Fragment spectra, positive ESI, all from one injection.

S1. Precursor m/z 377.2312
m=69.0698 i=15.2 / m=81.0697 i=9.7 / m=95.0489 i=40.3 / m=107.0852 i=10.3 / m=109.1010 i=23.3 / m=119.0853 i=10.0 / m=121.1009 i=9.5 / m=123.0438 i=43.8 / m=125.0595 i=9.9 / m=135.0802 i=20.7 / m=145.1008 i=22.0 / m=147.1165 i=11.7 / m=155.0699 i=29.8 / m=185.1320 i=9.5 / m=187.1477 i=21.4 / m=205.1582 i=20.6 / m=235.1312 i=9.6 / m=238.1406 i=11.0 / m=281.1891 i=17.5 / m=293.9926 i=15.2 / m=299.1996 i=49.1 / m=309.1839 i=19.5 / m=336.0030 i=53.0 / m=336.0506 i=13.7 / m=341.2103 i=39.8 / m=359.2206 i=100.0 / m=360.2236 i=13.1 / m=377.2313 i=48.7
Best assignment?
Fragments: 359.2206 C22H31O4+, 299.1996 C20H27O2+, 123.0438 C7H7O2+, 95.0489 C6H7O+. C22H33O5+; most likely C22H32O5 as [M+H]+. No structure assigned. Likely class: Prenol lipids. (p = 0.92). tR 312 s.

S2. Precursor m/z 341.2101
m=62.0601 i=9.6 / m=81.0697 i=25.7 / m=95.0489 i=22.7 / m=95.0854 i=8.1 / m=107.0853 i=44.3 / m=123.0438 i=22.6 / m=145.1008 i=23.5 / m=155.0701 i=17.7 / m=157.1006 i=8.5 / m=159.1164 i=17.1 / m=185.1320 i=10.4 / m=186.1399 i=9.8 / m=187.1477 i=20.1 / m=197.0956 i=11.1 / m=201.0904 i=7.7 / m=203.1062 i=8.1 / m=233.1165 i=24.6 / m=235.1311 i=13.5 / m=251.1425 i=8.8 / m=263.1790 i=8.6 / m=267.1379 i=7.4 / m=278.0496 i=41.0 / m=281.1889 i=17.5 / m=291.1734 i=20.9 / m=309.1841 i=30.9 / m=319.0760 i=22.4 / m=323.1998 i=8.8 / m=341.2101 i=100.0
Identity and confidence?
Peaks explained: 309.1841 C21H25O2+, 107.0853 C8H11+. The ion is C22H29O3+. (p = 1.00). tR 314 s.

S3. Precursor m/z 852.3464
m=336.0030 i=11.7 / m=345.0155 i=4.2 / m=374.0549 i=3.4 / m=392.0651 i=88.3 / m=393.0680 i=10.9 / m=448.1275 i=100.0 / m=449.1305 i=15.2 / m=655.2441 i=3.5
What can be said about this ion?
Not annotated. tR 318 s.

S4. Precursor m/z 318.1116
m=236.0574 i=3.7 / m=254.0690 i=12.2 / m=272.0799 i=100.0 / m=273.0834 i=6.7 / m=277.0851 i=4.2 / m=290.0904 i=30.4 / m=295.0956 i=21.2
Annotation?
Not annotated. tR 319 s.

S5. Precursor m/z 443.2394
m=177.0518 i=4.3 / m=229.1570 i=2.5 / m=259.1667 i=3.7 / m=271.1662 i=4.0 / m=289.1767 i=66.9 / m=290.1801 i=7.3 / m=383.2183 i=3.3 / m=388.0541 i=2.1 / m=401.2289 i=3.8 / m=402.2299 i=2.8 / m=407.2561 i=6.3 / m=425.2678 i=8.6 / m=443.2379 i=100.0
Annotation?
Fragments: 401.2289 C22H34NaO5+, 383.2183 C22H32NaO4+, 289.1767 C16H26NaO3+, 271.1662 C16H24NaO2+, 259.1667 C15H24NaO2+, 177.0518 C8H10NaO3+. C24H36NaO6+; most likely C24H36O6 as [M+Na]+. No structure assigned. Likely class: Prenol lipids. (p = 0.95). tR 321 s.

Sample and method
Mass spectrometer: Q Exactive
Study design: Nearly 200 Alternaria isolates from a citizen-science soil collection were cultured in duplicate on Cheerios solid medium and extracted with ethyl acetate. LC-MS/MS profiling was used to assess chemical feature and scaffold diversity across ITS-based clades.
Sample: method: C18 reverse phase, positive ESI, Q Exactive; run type: standard; material: altertoxin II; extract: ethyl acetate
Study: Chemical and Genetic Fungal Diversity
